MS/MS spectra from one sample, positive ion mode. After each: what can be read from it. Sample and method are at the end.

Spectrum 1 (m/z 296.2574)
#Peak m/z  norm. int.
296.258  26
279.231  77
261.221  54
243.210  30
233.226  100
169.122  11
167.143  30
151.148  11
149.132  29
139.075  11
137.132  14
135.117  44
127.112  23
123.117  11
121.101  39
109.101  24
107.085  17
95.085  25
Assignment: The ion is C18H34NO2+. Retention time: 14.7 min.
Peak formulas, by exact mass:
- 296.258 precursor
- 279.231 C18H31O2+ (NH3 lost)
- 261.221 C18H29O+ (H2O + NH3 lost)
- 243.210 C18H27+ (2 H2O + NH3 lost)
- 233.226 C17H29+ (CH5NO2 lost)
- 169.122 C10H17O2+ (C8H17N lost)
- 167.143 C11H19O+ (C7H15NO lost)
- 151.148 C11H19+ (C7H15NO2 lost)
- 149.132 C11H17+ (C7H17NO2 lost)
- 139.075 C8H11O2+ (C10H23N lost)
- 137.132 C10H17+ (C8H17NO2 lost)
- 135.117 C10H15+ (C8H19NO2 lost)
- 127.112 C8H15O+ (C10H19NO lost)
- 123.117 C9H15+ (C9H19NO2 lost)
- 121.101 C9H13+ (C9H21NO2 lost)
- 109.101 C8H13+ (C10H21NO2 lost)
- 107.085 C8H11+ (C10H23NO2 lost)
- 95.085 C7H11+

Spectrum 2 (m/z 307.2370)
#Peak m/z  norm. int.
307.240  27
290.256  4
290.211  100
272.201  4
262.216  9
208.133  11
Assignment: The ion is C18H31N2O2+. Retention time: 14.9 min.
Peak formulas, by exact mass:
- 307.240 precursor
- 290.211 C18H28NO2+ (NH3 lost)
- 262.216 C17H28NO+ (CH3NO lost)
- 208.133 C12H18NO2+ (C6H13N lost)

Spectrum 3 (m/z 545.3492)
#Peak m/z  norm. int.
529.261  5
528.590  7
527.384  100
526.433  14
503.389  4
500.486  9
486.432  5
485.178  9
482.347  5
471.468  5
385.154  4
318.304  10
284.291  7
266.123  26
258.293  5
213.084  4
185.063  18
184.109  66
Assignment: No confident match or formula. Retention time: 15.3 min.

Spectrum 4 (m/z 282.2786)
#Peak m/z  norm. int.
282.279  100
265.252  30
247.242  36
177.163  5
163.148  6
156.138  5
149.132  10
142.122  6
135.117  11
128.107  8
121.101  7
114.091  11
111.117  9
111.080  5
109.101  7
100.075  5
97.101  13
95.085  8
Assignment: FA 18:1 amide, C18H35NO, [M+H]+ (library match). Retention time: 15.3 min.
Peak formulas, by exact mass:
- 282.279 precursor
- 265.252 C18H33O+ (NH3 lost)
- 247.242 C18H31+ (H2O + NH3 lost)
- 156.138 C9H18NO+ (C9H18 lost)
- 149.132 C11H17+ (C7H19NO lost)
- 142.122 C8H16NO+ (C10H20 lost)
- 135.117 C10H15+ (C8H21NO lost)
- 128.107 C7H14NO+ (C11H22 lost)
- 121.101 C9H13+ (C9H23NO lost)
- 114.091 C6H12NO+ (C12H24 lost)
- 111.117 C8H15+ (C10H21NO lost)
- 111.080 C7H11O+ (C11H25N lost)
- 109.101 C8H13+ (C10H23NO lost)
- 100.075 C5H10NO+ (C13H26 lost)
- 97.101 C7H13+ (C11H23NO lost)
- 95.085 C7H11+ (C11H25NO lost)

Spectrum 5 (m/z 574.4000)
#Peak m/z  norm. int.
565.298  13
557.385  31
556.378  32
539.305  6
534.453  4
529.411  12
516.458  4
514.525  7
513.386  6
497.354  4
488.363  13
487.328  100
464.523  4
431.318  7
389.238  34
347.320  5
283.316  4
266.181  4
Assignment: No confident match or formula. Retention time: 15.8 min.

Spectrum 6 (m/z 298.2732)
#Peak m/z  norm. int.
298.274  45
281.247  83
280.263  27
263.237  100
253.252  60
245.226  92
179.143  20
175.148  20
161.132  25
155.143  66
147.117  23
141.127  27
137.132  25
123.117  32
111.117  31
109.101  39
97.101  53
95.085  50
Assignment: C18H36NO2+; most likely C18H35NO2 as [M+H]+. No structure assigned. Retention time: 15.8 min.
Peak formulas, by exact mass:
- 298.274 precursor
- 281.247 C18H33O2+ (NH3 lost)
- 280.263 C18H34NO+ (H2O lost)
- 263.237 C18H31O+ (H2O + NH3 lost)
- 253.252 C17H33O+ (CH3NO lost)
- 245.226 C18H29+ (2 H2O + NH3 lost)
- 161.132 C12H17+ (C6H19NO2 lost)
- 155.143 C10H19O+ (C8H17NO lost)
- 147.117 C11H15+ (C7H21NO2 lost)
- 141.127 C9H17O+ (C9H19NO lost)
- 137.132 C10H17+ (C8H19NO2 lost)
- 123.117 C9H15+ (C9H21NO2 lost)
- 111.117 C8H15+ (C10H21NO2 lost)
- 109.101 C8H13+ (C10H23NO2 lost)
- 97.101 C7H13+
- 95.085 C7H11+
Possible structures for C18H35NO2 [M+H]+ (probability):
- CCCCCCCCCC(=O)CCCCCCCC(N)=O (in silico) (0.14)
- 8-(3-octyloxiran-2-yl)octanamide, CCCCCCCCC1OC1CCCCCCCC(N)=O (0.10)
- something else (0.76)

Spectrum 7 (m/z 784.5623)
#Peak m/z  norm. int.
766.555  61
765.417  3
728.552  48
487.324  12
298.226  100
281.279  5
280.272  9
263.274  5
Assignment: No confident match or formula. Retention time: 15.9 min.

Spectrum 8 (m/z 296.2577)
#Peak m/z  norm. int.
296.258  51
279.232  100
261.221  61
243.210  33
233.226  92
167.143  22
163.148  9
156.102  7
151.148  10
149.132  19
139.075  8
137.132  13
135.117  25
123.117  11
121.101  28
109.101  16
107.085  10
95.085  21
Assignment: The ion is C18H34NO2+. Retention time: 16.0 min.
Peak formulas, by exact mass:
- 296.258 precursor
- 279.232 C18H31O2+ (NH3 lost)
- 261.221 C18H29O+ (H2O + NH3 lost)
- 243.210 C18H27+ (2 H2O + NH3 lost)
- 233.226 C17H29+ (CH5NO2 lost)
- 167.143 C11H19O+ (C7H15NO lost)
- 163.148 C12H19+ (C6H15NO2 lost)
- 156.102 C8H14NO2+ (C10H20 lost)
- 151.148 C11H19+ (C7H15NO2 lost)
- 149.132 C11H17+ (C7H17NO2 lost)
- 139.075 C8H11O2+ (C10H23N lost)
- 137.132 C10H17+ (C8H17NO2 lost)
- 135.117 C10H15+ (C8H19NO2 lost)
- 123.117 C9H15+ (C9H19NO2 lost)
- 121.101 C9H13+ (C9H21NO2 lost)
- 109.101 C8H13+ (C10H21NO2 lost)
- 107.085 C8H11+ (C10H23NO2 lost)
- 95.085 C7H11+

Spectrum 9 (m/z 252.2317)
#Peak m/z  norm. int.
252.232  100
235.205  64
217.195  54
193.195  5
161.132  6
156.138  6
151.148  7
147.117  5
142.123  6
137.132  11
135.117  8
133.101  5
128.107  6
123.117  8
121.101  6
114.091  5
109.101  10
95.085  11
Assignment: The ion is C16H30NO+. Likely class: Fatty Acyls. Retention time: 16.4 min.
Peak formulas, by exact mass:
- 252.232 precursor
- 235.205 C16H27O+ (NH3 lost)
- 217.195 C16H25+ (H2O + NH3 lost)
- 193.195 C14H25+ (C2H5NO lost)
- 156.138 C9H18NO+ (C7H12 lost)
- 151.148 C11H19+ (C5H11NO lost)
- 142.123 C8H16NO+ (C8H14 lost)
- 137.132 C10H17+ (C6H13NO lost)
- 135.117 C10H15+ (C6H15NO lost)
- 133.101 C10H13+ (C6H17NO lost)
- 128.107 C7H14NO+ (C9H16 lost)
- 123.117 C9H15+ (C7H15NO lost)
- 121.101 C9H13+ (C7H17NO lost)
- 114.091 C6H12NO+ (C10H18 lost)
- 109.101 C8H13+ (C8H17NO lost)
- 95.085 C7H11+ (C9H19NO lost)

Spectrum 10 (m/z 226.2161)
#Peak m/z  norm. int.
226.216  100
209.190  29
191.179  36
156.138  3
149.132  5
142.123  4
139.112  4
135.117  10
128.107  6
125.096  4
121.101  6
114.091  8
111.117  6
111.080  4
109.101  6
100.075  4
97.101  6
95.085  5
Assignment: The ion is C14H28NO+. Likely class: Fatty Acyls. Retention time: 16.5 min.
Peak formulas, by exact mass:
- 226.216 precursor
- 209.190 C14H25O+ (NH3 lost)
- 191.179 C14H23+ (H2O + NH3 lost)
- 156.138 C9H18NO+ (C5H10 lost)
- 149.132 C11H17+ (C3H11NO lost)
- 142.123 C8H16NO+ (C6H12 lost)
- 139.112 C9H15O+ (C5H13N lost)
- 128.107 C7H14NO+ (C7H14 lost)
- 125.096 C8H13O+ (C6H15N lost)
- 121.101 C9H13+ (C5H15NO lost)
- 114.091 C6H12NO+ (C8H16 lost)
- 111.117 C8H15+ (C6H13NO lost)
- 111.080 C7H11O+ (C7H17N lost)
- 109.101 C8H13+ (C6H15NO lost)
- 100.075 C5H10NO+ (C9H18 lost)
- 97.101 C7H13+ (C7H15NO lost)
- 95.085 C7H11+ (C7H17NO lost)

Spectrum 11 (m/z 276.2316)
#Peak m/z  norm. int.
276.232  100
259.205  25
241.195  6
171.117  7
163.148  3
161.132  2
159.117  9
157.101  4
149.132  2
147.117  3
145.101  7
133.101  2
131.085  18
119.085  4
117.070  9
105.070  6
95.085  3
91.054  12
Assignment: The ion is C18H30NO+. Retention time: 16.5 min.
Peak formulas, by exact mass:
- 276.232 precursor
- 259.205 C18H27O+ (NH3 lost)
- 241.195 C18H25+ (H2O + NH3 lost)
- 163.148 C12H19+ (C6H11NO lost)
- 161.132 C12H17+ (C6H13NO lost)
- 159.117 C12H15+ (C6H15NO lost)
- 149.132 C11H17+ (C7H13NO lost)
- 147.117 C11H15+ (C7H15NO lost)
- 145.101 C11H13+ (C7H17NO lost)
- 133.101 C10H13+ (C8H17NO lost)
- 131.085 C10H11+ (C8H19NO lost)
- 119.085 C9H11+ (C9H19NO lost)
- 117.070 C9H9+ (C9H21NO lost)
- 105.070 C8H9+ (C10H21NO lost)
- 95.085 C7H11+ (C11H19NO lost)
- 91.054 C7H7+ (C11H23NO lost)

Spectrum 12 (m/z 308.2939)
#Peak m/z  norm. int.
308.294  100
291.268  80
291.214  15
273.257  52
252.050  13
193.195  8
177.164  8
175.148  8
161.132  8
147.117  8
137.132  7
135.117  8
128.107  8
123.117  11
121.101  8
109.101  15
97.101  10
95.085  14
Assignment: The ion is C20H38NO+. Retention time: 16.7 min.
Peak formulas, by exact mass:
- 308.294 precursor
- 291.268 C20H35O+ (NH3 lost)
- 273.257 C20H33+ (H2O + NH3 lost)
- 193.195 C14H25+ (C6H13NO lost)
- 177.164 C13H21+ (C7H17NO lost)
- 161.132 C12H17+ (C8H21NO lost)
- 147.117 C11H15+ (C9H23NO lost)
- 137.132 C10H17+ (C10H21NO lost)
- 135.117 C10H15+ (C10H23NO lost)
- 128.107 C7H14NO+ (C13H24 lost)
- 123.117 C9H15+ (C11H23NO lost)
- 121.101 C9H13+ (C11H25NO lost)
- 109.101 C8H13+ (C12H25NO lost)
- 97.101 C7H13+
- 95.085 C7H11+

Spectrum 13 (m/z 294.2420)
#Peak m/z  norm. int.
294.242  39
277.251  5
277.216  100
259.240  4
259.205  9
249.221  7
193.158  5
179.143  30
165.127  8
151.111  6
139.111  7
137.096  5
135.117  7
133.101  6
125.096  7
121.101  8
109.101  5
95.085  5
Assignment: The ion is C18H32NO2+. Retention time: 16.7 min.
Peak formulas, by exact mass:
- 294.242 precursor
- 277.216 C18H29O2+ (NH3 lost)
- 259.205 C18H27O+ (H2O + NH3 lost)
- 249.221 C17H29O+ (CH3NO lost)
- 193.158 C13H21O+ (C5H11NO lost)
- 179.143 C12H19O+ (C6H13NO lost)
- 165.127 C11H17O+ (C7H15NO lost)
- 151.111 C10H15O+ (C8H17NO lost)
- 139.111 C9H15O+ (C9H17NO lost)
- 137.096 C9H13O+ (C9H19NO lost)
- 135.117 C10H15+ (C8H17NO2 lost)
- 133.101 C10H13+ (C8H19NO2 lost)
- 125.096 C8H13O+ (C10H19NO lost)
- 121.101 C9H13+ (C9H19NO2 lost)
- 109.101 C8H13+ (C10H19NO2 lost)
- 95.085 C7H11+ (C11H21NO2 lost)

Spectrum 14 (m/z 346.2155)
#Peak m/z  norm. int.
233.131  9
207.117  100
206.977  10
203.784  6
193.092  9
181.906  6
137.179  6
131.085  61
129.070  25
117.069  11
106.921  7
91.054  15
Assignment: Best ion formula, uncertain: C24H28NO+. Retention time: 16.8 min.
Peak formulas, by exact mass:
- 233.131 C18H17+ (C6H11NO lost)
- 207.117 C16H15+ (C8H13NO lost)
- 131.085 C10H11+
- 129.070 C10H9+
- 117.069 C9H9+
- 91.054 C7H7+

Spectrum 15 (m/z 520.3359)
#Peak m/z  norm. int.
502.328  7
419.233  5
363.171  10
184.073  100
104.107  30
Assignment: Fragments are those of a lysophosphatidylcholine. Mass fits LPC 18:2, C26H50NO7P, as [M+H]+. Retention time: 16.8 min.
Peak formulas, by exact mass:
- 502.328 C26H49NO6P+ (H2O lost)
- 184.073 C5H15NO4P+
- 104.107 C5H14NO+

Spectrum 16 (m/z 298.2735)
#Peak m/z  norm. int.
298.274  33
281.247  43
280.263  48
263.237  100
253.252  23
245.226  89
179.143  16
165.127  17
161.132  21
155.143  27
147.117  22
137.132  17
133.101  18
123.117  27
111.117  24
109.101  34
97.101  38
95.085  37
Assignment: The ion is C18H36NO2+. Retention time: 16.9 min.
Peak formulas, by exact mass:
- 298.274 precursor
- 281.247 C18H33O2+ (NH3 lost)
- 280.263 C18H34NO+ (H2O lost)
- 263.237 C18H31O+ (H2O + NH3 lost)
- 253.252 C17H33O+ (CH3NO lost)
- 245.226 C18H29+ (2 H2O + NH3 lost)
- 161.132 C12H17+ (C6H19NO2 lost)
- 155.143 C10H19O+ (C8H17NO lost)
- 147.117 C11H15+ (C7H21NO2 lost)
- 137.132 C10H17+ (C8H19NO2 lost)
- 133.101 C10H13+ (C8H23NO2 lost)
- 123.117 C9H15+ (C9H21NO2 lost)
- 111.117 C8H15+ (C10H21NO2 lost)
- 109.101 C8H13+ (C10H23NO2 lost)
- 97.101 C7H13+
- 95.085 C7H11+
Possible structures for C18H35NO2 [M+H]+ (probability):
- CCCCCCCCCC(=O)CCCCCCCC(N)=O (in silico) (0.13)
- 10-oxooctadecanamide, CCCCCCCCC(=O)CCCCCCCCC(N)=O (0.03)
- something else (0.84)

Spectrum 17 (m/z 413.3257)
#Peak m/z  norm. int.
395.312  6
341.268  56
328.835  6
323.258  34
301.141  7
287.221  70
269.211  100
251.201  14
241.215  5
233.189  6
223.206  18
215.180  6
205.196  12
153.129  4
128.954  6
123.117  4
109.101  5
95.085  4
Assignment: Best ion formula, uncertain: C24H45O5+. Retention time: 17.3 min.
Peak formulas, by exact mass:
- 341.268 C20H37O4+ (C4H8O lost)
- 323.258 C20H35O3+ (C4H10O2 lost)
- 287.221 C16H31O4+ (C8H14O lost)
- 269.211 C16H29O3+ (C8H16O2 lost)
- 251.201 C16H27O2+ (C8H18O3 lost)
- 223.206 C15H27O+ (C9H18O4 lost)
- 205.196 C15H25+
- 123.117 C9H15+
- 109.101 C8H13+
- 95.085 C7H11+

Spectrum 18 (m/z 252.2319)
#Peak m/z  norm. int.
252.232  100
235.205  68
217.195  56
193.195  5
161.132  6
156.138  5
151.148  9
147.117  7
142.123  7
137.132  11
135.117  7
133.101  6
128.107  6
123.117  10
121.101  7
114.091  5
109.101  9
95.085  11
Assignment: The ion is C16H30NO+. Retention time: 17.5 min.
Peak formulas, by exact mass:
- 252.232 precursor
- 235.205 C16H27O+ (NH3 lost)
- 217.195 C16H25+ (H2O + NH3 lost)
- 193.195 C14H25+ (C2H5NO lost)
- 156.138 C9H18NO+ (C7H12 lost)
- 151.148 C11H19+ (C5H11NO lost)
- 142.123 C8H16NO+ (C8H14 lost)
- 137.132 C10H17+ (C6H13NO lost)
- 135.117 C10H15+ (C6H15NO lost)
- 133.101 C10H13+ (C6H17NO lost)
- 128.107 C7H14NO+ (C9H16 lost)
- 123.117 C9H15+ (C7H15NO lost)
- 121.101 C9H13+ (C7H17NO lost)
- 114.091 C6H12NO+ (C10H18 lost)
- 109.101 C8H13+ (C8H17NO lost)
- 95.085 C7H11+ (C9H19NO lost)

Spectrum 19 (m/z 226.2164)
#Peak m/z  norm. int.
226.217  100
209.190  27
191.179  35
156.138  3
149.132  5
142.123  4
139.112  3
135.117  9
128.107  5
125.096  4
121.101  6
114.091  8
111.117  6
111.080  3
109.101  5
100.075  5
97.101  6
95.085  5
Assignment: The ion is C14H28NO+. Retention time: 17.5 min.
Peak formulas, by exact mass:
- 226.217 precursor
- 209.190 C14H25O+ (NH3 lost)
- 191.179 C14H23+ (H2O + NH3 lost)
- 156.138 C9H18NO+ (C5H10 lost)
- 149.132 C11H17+ (C3H11NO lost)
- 142.123 C8H16NO+ (C6H12 lost)
- 139.112 C9H15O+ (C5H13N lost)
- 128.107 C7H14NO+ (C7H14 lost)
- 125.096 C8H13O+ (C6H15N lost)
- 121.101 C9H13+ (C5H15NO lost)
- 114.091 C6H12NO+ (C8H16 lost)
- 111.117 C8H15+ (C6H13NO lost)
- 111.080 C7H11O+ (C7H17N lost)
- 109.101 C8H13+ (C6H15NO lost)
- 100.075 C5H10NO+ (C9H18 lost)
- 97.101 C7H13+ (C7H15NO lost)
- 95.085 C7H11+ (C7H17NO lost)

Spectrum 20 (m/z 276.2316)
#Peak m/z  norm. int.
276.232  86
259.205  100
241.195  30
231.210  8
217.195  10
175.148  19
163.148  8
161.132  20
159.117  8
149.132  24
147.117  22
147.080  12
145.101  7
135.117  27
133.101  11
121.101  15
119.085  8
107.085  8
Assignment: The ion is C18H30NO+. Retention time: 17.6 min.
Peak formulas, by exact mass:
- 276.232 precursor
- 259.205 C18H27O+ (NH3 lost)
- 241.195 C18H25+ (H2O + NH3 lost)
- 231.210 C17H27+ (CH3NO lost)
- 217.195 C16H25+ (C2H5NO lost)
- 175.148 C13H19+ (C5H11NO lost)
- 163.148 C12H19+ (C6H11NO lost)
- 161.132 C12H17+ (C6H13NO lost)
- 159.117 C12H15+ (C6H15NO lost)
- 149.132 C11H17+ (C7H13NO lost)
- 147.117 C11H15+ (C7H15NO lost)
- 147.080 C10H11O+ (C8H19N lost)
- 145.101 C11H13+ (C7H17NO lost)
- 135.117 C10H15+ (C8H15NO lost)
- 133.101 C10H13+ (C8H17NO lost)
- 121.101 C9H13+ (C9H17NO lost)
- 119.085 C9H11+ (C9H19NO lost)
- 107.085 C8H11+ (C10H19NO lost)

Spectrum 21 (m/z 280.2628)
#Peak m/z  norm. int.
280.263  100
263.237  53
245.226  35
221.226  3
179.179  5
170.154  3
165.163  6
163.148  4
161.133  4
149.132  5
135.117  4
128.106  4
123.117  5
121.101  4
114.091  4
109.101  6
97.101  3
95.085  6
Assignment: The ion is C18H34NO+. Retention time: 17.7 min.
Peak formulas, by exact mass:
- 280.263 precursor
- 263.237 C18H31O+ (NH3 lost)
- 245.226 C18H29+ (H2O + NH3 lost)
- 221.226 C16H29+ (C2H5NO lost)
- 179.179 C13H23+ (C5H11NO lost)
- 170.154 C10H20NO+ (C8H14 lost)
- 165.163 C12H21+ (C6H13NO lost)
- 163.148 C12H19+ (C6H15NO lost)
- 149.132 C11H17+ (C7H17NO lost)
- 135.117 C10H15+ (C8H19NO lost)
- 128.106 C7H14NO+ (C11H20 lost)
- 123.117 C9H15+ (C9H19NO lost)
- 121.101 C9H13+ (C9H21NO lost)
- 114.091 C6H12NO+ (C12H22 lost)
- 109.101 C8H13+ (C10H21NO lost)
- 97.101 C7H13+ (C11H21NO lost)
- 95.085 C7H11+ (C11H23NO lost)

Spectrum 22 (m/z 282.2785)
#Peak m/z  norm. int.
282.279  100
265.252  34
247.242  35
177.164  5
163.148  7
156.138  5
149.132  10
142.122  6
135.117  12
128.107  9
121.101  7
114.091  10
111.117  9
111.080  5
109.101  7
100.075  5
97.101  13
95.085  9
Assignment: Lipid FA 18:1 amide (C18H35NO, [M+H]+), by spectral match. Belongs to fatty acid amide. Retention time: 17.8 min.
Peak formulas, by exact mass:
- 282.279 precursor
- 265.252 C18H33O+ (NH3 lost)
- 247.242 C18H31+ (H2O + NH3 lost)
- 156.138 C9H18NO+ (C9H18 lost)
- 149.132 C11H17+ (C7H19NO lost)
- 142.122 C8H16NO+ (C10H20 lost)
- 135.117 C10H15+ (C8H21NO lost)
- 128.107 C7H14NO+ (C11H22 lost)
- 121.101 C9H13+ (C9H23NO lost)
- 114.091 C6H12NO+ (C12H24 lost)
- 111.117 C8H15+ (C10H21NO lost)
- 111.080 C7H11O+ (C11H25N lost)
- 109.101 C8H13+ (C10H23NO lost)
- 100.075 C5H10NO+ (C13H26 lost)
- 97.101 C7H13+ (C11H23NO lost)
- 95.085 C7H11+ (C11H25NO lost)

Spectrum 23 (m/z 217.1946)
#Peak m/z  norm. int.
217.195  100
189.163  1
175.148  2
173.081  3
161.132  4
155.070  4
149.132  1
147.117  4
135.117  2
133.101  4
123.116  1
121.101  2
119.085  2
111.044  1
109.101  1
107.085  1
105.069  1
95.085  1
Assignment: The ion is C16H25+. Retention time: 17.9 min.
Peak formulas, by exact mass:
- 217.195 precursor
- 189.163 C14H21+ (C2H4 lost)
- 175.148 C13H19+ (C3H6 lost)
- 161.132 C12H17+ (C4H8 lost)
- 149.132 C11H17+ (C5H8 lost)
- 147.117 C11H15+ (C5H10 lost)
- 135.117 C10H15+ (C6H10 lost)
- 133.101 C10H13+ (C6H12 lost)
- 123.116 C9H15+ (C7H10 lost)
- 121.101 C9H13+ (C7H12 lost)
- 119.085 C9H11+ (C7H14 lost)
- 109.101 C8H13+ (C8H12 lost)
- 107.085 C8H11+ (C8H14 lost)
- 105.069 C8H9+ (C8H16 lost)
- 95.085 C7H11+ (C9H14 lost)

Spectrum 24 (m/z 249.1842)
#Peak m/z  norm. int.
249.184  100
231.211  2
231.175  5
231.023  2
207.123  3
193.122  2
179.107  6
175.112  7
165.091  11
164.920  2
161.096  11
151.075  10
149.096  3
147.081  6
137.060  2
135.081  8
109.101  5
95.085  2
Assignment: The ion is C16H25O2+. Likely class: Organooxygen compounds. Retention time: 18.0 min.
Peak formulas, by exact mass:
- 249.184 precursor
- 231.175 C16H23O+ (H2O lost)
- 193.122 C12H17O2+ (C4H8 lost)
- 179.107 C11H15O2+ (C5H10 lost)
- 175.112 C12H15O+ (C4H10O lost)
- 165.091 C10H13O2+ (C6H12 lost)
- 161.096 C11H13O+ (C5H12O lost)
- 151.075 C9H11O2+ (C7H14 lost)
- 149.096 C10H13O+ (C6H12O lost)
- 147.081 C10H11O+ (C6H14O lost)
- 137.060 C8H9O2+ (C8H16 lost)
- 135.081 C9H11O+ (C7H14O lost)
- 109.101 C8H13+ (C8H12O2 lost)
- 95.085 C7H11+ (C9H14O2 lost)

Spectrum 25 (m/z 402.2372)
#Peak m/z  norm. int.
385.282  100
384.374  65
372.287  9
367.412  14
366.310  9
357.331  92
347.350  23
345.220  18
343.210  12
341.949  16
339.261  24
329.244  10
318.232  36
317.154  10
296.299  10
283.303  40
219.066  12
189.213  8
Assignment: No confident match or formula. Retention time: 18.1 min.

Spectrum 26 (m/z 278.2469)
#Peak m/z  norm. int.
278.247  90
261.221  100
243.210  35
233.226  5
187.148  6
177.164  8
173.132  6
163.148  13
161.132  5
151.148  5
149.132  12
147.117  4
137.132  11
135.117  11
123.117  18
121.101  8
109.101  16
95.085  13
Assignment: The ion is C18H32NO+. Retention time: 18.4 min.
Peak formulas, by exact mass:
- 278.247 precursor
- 261.221 C18H29O+ (NH3 lost)
- 243.210 C18H27+ (H2O + NH3 lost)
- 233.226 C17H29+ (CH3NO lost)
- 177.164 C13H21+ (C5H11NO lost)
- 163.148 C12H19+ (C6H13NO lost)
- 161.132 C12H17+ (C6H15NO lost)
- 151.148 C11H19+ (C7H13NO lost)
- 149.132 C11H17+ (C7H15NO lost)
- 147.117 C11H15+ (C7H17NO lost)
- 137.132 C10H17+ (C8H15NO lost)
- 135.117 C10H15+ (C8H17NO lost)
- 123.117 C9H15+ (C9H17NO lost)
- 121.101 C9H13+ (C9H19NO lost)
- 109.101 C8H13+ (C10H19NO lost)
- 95.085 C7H11+ (C11H21NO lost)

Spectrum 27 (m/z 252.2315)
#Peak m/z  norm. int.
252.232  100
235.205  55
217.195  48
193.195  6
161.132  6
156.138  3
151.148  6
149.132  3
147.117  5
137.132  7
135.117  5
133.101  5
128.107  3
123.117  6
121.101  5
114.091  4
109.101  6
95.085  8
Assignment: The ion is C16H30NO+. Retention time: 18.7 min.
Peak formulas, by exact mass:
- 252.232 precursor
- 235.205 C16H27O+ (NH3 lost)
- 217.195 C16H25+ (H2O + NH3 lost)
- 193.195 C14H25+ (C2H5NO lost)
- 156.138 C9H18NO+ (C7H12 lost)
- 151.148 C11H19+ (C5H11NO lost)
- 149.132 C11H17+ (C5H13NO lost)
- 137.132 C10H17+ (C6H13NO lost)
- 135.117 C10H15+ (C6H15NO lost)
- 133.101 C10H13+ (C6H17NO lost)
- 128.107 C7H14NO+ (C9H16 lost)
- 123.117 C9H15+ (C7H15NO lost)
- 121.101 C9H13+ (C7H17NO lost)
- 114.091 C6H12NO+ (C10H18 lost)
- 109.101 C8H13+ (C8H17NO lost)
- 95.085 C7H11+ (C9H19NO lost)

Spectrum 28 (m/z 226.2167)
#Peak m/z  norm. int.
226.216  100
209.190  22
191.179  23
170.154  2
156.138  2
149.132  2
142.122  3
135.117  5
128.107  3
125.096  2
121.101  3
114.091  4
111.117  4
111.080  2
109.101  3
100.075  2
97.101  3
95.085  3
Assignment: The ion is C14H28NO+. Retention time: 18.7 min.
Peak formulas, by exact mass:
- 226.216 precursor
- 209.190 C14H25O+ (NH3 lost)
- 191.179 C14H23+ (H2O + NH3 lost)
- 170.154 C10H20NO+ (C4H8 lost)
- 156.138 C9H18NO+ (C5H10 lost)
- 149.132 C11H17+ (C3H11NO lost)
- 142.122 C8H16NO+ (C6H12 lost)
- 128.107 C7H14NO+ (C7H14 lost)
- 125.096 C8H13O+ (C6H15N lost)
- 121.101 C9H13+ (C5H15NO lost)
- 114.091 C6H12NO+ (C8H16 lost)
- 111.117 C8H15+ (C6H13NO lost)
- 111.080 C7H11O+ (C7H17N lost)
- 109.101 C8H13+ (C6H15NO lost)
- 100.075 C5H10NO+ (C9H18 lost)
- 97.101 C7H13+ (C7H15NO lost)
- 95.085 C7H11+ (C7H17NO lost)

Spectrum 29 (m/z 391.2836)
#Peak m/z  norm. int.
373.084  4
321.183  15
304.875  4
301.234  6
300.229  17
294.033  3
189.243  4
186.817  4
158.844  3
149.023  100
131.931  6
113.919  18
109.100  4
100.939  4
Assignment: The ion is C24H39O4+. Likely class: Benzene and substituted derivatives. Retention time: 18.7 min.
Peak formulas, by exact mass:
- 149.023 C8H5O3+
- 109.100 C8H13+
Possible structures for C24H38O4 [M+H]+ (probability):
- Dioctyl Phthalate, CCCCCCCCOC(=O)c1ccccc1C(=O)OCCCCCCCC (0.08)
- Di-n-2-propylpentylphthalate, CCCC(CCC)COC(=O)c1ccccc1C(=O)OCC(CCC)CCC (0.07)
- Diisooctyl phthalate, CC(C)CCCCCOC(=O)c1ccccc1C(=O)OCCCCCC(C)C (0.07)
- something else (0.78)

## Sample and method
Source: Homo sapiens
Instrument: LTQ Orbitrap Velos
Study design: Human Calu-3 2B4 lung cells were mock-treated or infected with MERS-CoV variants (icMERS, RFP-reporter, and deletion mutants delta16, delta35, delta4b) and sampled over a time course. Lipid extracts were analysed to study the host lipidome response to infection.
Treatment: MERS-CoV delta35 mutant infection
Time: 12 hours
Material: Calu-3 2B4 cells
Method: lipidomics, positive mode
Project: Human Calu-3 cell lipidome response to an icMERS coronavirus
